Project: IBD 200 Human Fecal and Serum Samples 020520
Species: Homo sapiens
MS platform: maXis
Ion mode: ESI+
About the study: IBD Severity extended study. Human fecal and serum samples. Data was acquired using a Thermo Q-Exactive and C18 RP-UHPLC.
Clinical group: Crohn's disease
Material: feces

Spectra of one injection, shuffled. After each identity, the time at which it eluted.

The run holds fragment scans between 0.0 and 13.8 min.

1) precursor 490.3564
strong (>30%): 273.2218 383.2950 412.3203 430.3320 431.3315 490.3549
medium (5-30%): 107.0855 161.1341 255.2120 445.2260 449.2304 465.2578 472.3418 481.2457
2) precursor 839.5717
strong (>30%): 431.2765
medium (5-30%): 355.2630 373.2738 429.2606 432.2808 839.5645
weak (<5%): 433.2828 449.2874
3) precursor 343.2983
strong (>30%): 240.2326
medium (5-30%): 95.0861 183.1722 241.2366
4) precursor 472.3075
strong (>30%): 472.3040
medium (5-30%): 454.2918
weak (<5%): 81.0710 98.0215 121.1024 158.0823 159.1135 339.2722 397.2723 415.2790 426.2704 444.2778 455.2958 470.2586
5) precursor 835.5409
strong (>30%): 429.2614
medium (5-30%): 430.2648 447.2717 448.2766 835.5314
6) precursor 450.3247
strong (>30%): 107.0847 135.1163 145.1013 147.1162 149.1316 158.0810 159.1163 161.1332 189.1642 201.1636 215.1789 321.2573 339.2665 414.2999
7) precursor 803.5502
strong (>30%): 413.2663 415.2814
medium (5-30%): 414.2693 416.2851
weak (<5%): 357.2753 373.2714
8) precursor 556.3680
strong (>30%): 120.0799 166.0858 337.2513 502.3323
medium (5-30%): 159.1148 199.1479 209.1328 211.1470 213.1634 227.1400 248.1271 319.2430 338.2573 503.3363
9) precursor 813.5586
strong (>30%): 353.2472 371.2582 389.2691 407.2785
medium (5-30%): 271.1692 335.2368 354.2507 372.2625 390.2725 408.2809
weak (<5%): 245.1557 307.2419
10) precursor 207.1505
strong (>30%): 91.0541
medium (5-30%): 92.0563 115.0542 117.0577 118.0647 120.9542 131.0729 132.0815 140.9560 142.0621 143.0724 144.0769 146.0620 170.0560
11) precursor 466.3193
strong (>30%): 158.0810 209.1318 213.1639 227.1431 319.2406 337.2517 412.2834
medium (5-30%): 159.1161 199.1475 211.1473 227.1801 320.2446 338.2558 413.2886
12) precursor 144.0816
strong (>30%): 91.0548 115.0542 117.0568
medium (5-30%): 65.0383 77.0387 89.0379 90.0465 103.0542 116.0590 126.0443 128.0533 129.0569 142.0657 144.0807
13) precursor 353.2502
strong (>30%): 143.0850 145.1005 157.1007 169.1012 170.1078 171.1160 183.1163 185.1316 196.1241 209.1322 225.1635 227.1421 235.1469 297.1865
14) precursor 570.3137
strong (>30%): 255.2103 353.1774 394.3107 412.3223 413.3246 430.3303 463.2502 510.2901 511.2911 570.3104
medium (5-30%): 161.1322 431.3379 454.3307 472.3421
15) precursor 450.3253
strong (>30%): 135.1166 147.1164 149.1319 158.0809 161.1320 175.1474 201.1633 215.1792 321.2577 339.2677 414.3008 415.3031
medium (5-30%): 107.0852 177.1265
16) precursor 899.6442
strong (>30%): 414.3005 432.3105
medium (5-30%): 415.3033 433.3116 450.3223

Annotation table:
1 (490.3564): Ion formula C29H48NO5+; adduct and structure open. Class: Steroids and steroid derivatives. RT = 4.93 min.
Peak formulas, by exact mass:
- 107.0855 C8H11+
- 255.2120 C19H27+
- 273.2218 C19H29O+
- 383.2950 C26H39O2+
- 412.3203 C27H42NO2+ (loss of C2H6O3)
- 430.3320 C27H44NO3+ (loss of C2H4O2)
- 472.3418 C29H46NO4+ (loss of H2O)
- 490.3549 precursor
Chance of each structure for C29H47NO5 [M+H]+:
- CC(=O)OC1CC2C3CCC4C(=O)C(O)CCC4(C)C3CCC2(C)C1C(C)C1NCC(C)CC1O, p=0.07
- CC(=O)OC1CC(CO)CNC12OC1CC3C4CCC5CC(O)CCC5(C)C4CCC3(C)C1C2C (in silico), p=0.04
- other, p=0.89
2 (839.5717): Ion formula C48H80NaO10+; adduct and structure open. Class: Steroids and steroid derivatives. RT = 5.46 min.
Peak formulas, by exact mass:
- 355.2630 C24H35O2+
- 373.2738 C24H37O3+
- 839.5645 precursor
3 (343.2983): Formula C19H38N2O3, ion [M+H]+. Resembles Lauramidopropyl betaine (CCCCCCCCCCCC(=O)NCCC[N+](C)(C)CC(=O)[O-]) but not peak for peak; possibly an isomer. Branching and double-bond position are not determined by this spectrum. (Organic acids and derivatives / Carboxylic acids and derivatives). RT = 5.43 min.
Peak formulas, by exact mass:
- 95.0861 C7H11+
- 240.2326 C15H30NO+
4 (472.3075): Glycoursodeoxycholic acid, CC(CCC(=O)NCC(=O)O)C1CCC2C3C(O)CC4CC(O)CCC4(C)C3CCC12C or a close isomer (C26H43NO5, [M+Na]+). Class: Steroids and steroid derivatives. RT = 5.55 min.
Peak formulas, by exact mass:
- 98.0215 C2H5NNaO2+
- 415.2790 C24H40NaO4+ (loss of C2H3NO)
- 454.2918 C26H41NNaO4+ (loss of H2O)
- 472.3040 precursor
Chance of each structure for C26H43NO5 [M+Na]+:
- Glycoursodeoxycholic acid, CC(CCC(=O)NCC(=O)O)C1CCC2C3C(O)CC4CC(O)CCC4(C)C3CCC12C, p=0.20
- Glycohyodeoxycholic acid, CC(CCC(=O)NCC(=O)O)C1CCC2C3CC(O)C4CC(O)CCC4(C)C3CCC12C, p=0.10
- glycodeoxycholic acid, CC(CCC(=O)NCC(=O)O)C1CCC2C3CCC4CC(O)CCC4(C)C3CC(O)C12C, p=0.05
- other, p=0.65
5 (835.5409): Ion formula C48H76NaO10+; adduct and structure open. Class: Steroids and steroid derivatives. RT = 5.14 min
6 (450.3247): glycodeoxycholic acid, CC(CCC(=O)NCC(=O)O)C1CCC2C3CCC4CC(O)CCC4(C)C3CC(O)C12C or a close isomer (C26H43NO5, [M+H]+). Class: Steroids and steroid derivatives. RT = 5.07 min.
Peak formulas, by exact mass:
- 107.0847 C8H11+
- 135.1163 C10H15+
- 145.1013 C11H13+
- 147.1162 C11H15+
- 149.1316 C11H17+
- 158.0810 C7H12NO3+
- 159.1163 C12H15+
- 161.1332 C12H17+
- 189.1642 C14H21+
- 201.1636 C15H21+
- 215.1789 C16H23+
- 321.2573 C24H33+
- 339.2665 C24H35O+
- 414.2999 C26H40NO3+ (loss of 2 H2O)
Chance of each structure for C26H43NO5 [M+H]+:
- glycodeoxycholic acid, CC(CCC(=O)NCC(=O)O)C1CCC2C3CCC4CC(O)CCC4(C)C3CC(O)C12C, p=0.47
- Glycoursodeoxycholic acid, CC(CCC(=O)NCC(=O)O)C1CCC2C3C(O)CC4CC(O)CCC4(C)C3CCC12C, p=0.11
- Glycohyodeoxycholic acid, CC(CCC(=O)NCC(=O)O)C1CCC2C3CC(O)C4CC(O)CCC4(C)C3CCC12C, p=0.05
- other, p=0.37
7 (803.5502): Ion formula C48H76NaO8+; adduct and structure open. Class: Steroids and steroid derivatives. RT = 5.90 min.
Peak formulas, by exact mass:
- 357.2753 C22H38NaO2+
8 (556.3680): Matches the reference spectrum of Phe-CA. Formula C33H49NO6, ion [M+H]+, structure CC(CCC(=O)NC(Cc1ccccc1)C(=O)O)C1CCC2C3C(O)CC4CC(O)CCC4(C)C3CC(O)C12C. RT = 5.80 min.
Peak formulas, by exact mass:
- 120.0799 C8H10N+ phenylalanine immonium
- 166.0858 C9H12NO2+ (*NC(Cc1ccccc1)C(=O)O)
- 199.1479 C15H19+
- 209.1328 C16H17+
- 211.1470 C16H19+
- 213.1634 C16H21+
- 248.1271 C14H18NO3+ (*C(C)CCC(=O)NC(Cc1ccccc1)C(=O)O)
- 319.2430 C24H31+
- 337.2513 C24H33O+
- 502.3323 C33H44NO3+ (loss of 3 H2O)
9 (813.5586): Ion formula C48H77O10+; adduct and structure open. Class: Steroids and steroid derivatives. RT = 5.16 min.
Peak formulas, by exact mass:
- 271.1692 C18H23O2+
- 307.2419 C23H31+
- 335.2368 C24H31O+
- 353.2472 C24H33O2+
- 371.2582 C24H35O3+
- 389.2691 C24H37O4+
- 407.2785 C24H39O5+
10 (207.1505): Ion formula C12H19N2O+; adduct and structure open. RT = 2.54 min.
Peak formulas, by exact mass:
- 91.0541 C7H7+
- 115.0542 C9H7+ (loss of C3H12N2O)
- 117.0577 C8H7N+•
- 118.0647 C8H8N+ (loss of C4H11NO)
- 132.0815 C9H10N+ (loss of C3H9NO)
11 (466.3193): C26H43NO6, seen as [M+H]+. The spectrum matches glycocholic acid, CC(CCC(O)=NCC(=O)O)C1CCC2C3C(O)CC4CC(O)CCC4(C)C3CC(O)C12C (MSI level 2). Class: Steroids and steroid derivatives. RT = 4.99 min.
Peak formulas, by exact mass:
- 158.0810 C7H12NO3+ (*C(C)CCC(O)=NCC(=O)O)
- 159.1161 C12H15+
- 199.1475 C15H19+
- 209.1318 C16H17+
- 211.1473 C16H19+
- 213.1639 C16H21+
- 227.1431 C16H19O+
- 227.1801 C17H23+
- 319.2406 C24H31+
- 337.2517 C24H33O+
- 412.2834 C26H38NO3+ (loss of 3 H2O)
12 (144.0816): Ion formula C10H10N+; adduct and structure open. Class: Indoles and derivatives. RT = 2.68 min.
Peak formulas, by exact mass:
- 65.0383 C5H5+ (loss of C5H5N)
- 77.0387 C6H5+ (loss of C4H5N)
- 89.0379 C7H5+ (loss of C3H5N)
- 90.0465 C7H6+•
- 91.0548 C7H7+ (loss of C3H3N)
- 103.0542 C8H7+ (loss of C2H3N)
- 115.0542 C9H7+ (loss of CH3N)
- 117.0568 C8H7N+•
- 144.0807 precursor
13 (353.2502): Ion formula C24H33O2+; adduct and structure open. Class: Steroids and steroid derivatives. RT = 5.14 min.
Peak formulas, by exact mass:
- 143.0850 C11H11+
- 145.1005 C11H13+
- 157.1007 C12H13+
- 169.1012 C13H13+
- 170.1078 C13H14+•
- 171.1160 C13H15+
- 183.1163 C14H15+
- 185.1316 C14H17+
- 196.1241 C15H16+•
- 209.1322 C16H17+
- 225.1635 C17H21+
- 227.1421 C16H19O+
- 235.1469 C18H19+
- 297.1865 C20H25O2+ (loss of C4H8)
14 (570.3137): C29H48NO8S+; most likely C29H47NO8S as [M+H]+. No structure assigned. Class: Steroids and steroid derivatives. RT = 4.55 min.
Peak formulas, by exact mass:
- 161.1322 C12H17+
- 255.2103 C19H27+
- 353.1774 C19H29O4S+
- 430.3303 C27H44NO3+
- 454.3307 C26H46O6+•
- 463.2502 C26H39O5S+
- 472.3421 C29H46NO4+ (loss of H2O4S)
- 510.2901 C27H44NO6S+ (loss of C2H4O2)
- 570.3104 precursor
15 (450.3253): [M+H]+ of Glycoursodeoxycholic acid (C26H43NO5); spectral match. CC(CCC(=O)NCC(=O)O)C1CCC2C3C(O)CC4CC(O)CCC4(C)C3CCC12C The spectrum does not separate it from glycodeoxycholic acid (CC(CCC(=O)NCC(=O)O)C1CCC2C3CCC4CC(O)CCC4(C)C3CC(O)C12C). Class: Lipids and lipid-like molecules / Steroids and steroid derivatives. RT = 5.54 min.
Peak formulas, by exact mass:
- 107.0852 C8H11+
- 135.1166 C10H15+
- 147.1164 C11H15+
- 149.1319 C11H17+
- 158.0809 C7H12NO3+
- 161.1320 C12H17+
- 175.1474 C13H19+
- 177.1265 C12H17O+
- 201.1633 C15H21+
- 215.1792 C16H23+
- 321.2577 C24H33+
- 339.2677 C24H35O+
- 414.3008 C26H40NO3+ (loss of 2 H2O)
16 (899.6442): Ion formula C52H87N2O10+; adduct and structure open. Class: Steroids and steroid derivatives. RT = 5.55 min.
Peak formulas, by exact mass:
- 414.3005 C26H40NO3+
- 432.3105 C26H42NO4+
- 450.3223 C26H44NO5+
Chance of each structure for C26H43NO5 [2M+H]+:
- Glycoursodeoxycholic acid, CC(CCC(=O)NCC(=O)O)C1CCC2C3C(O)CC4CC(O)CCC4(C)C3CCC12C, p=0.30
- glycodeoxycholic acid, CC(CCC(=O)NCC(=O)O)C1CCC2C3CCC4CC(O)CCC4(C)C3CC(O)C12C, p=0.06
- Glycohyodeoxycholic acid, CC(CCC(=O)NCC(=O)O)C1CCC2C3CC(O)C4CC(O)CCC4(C)C3CCC12C, p=0.05
- other, p=0.59
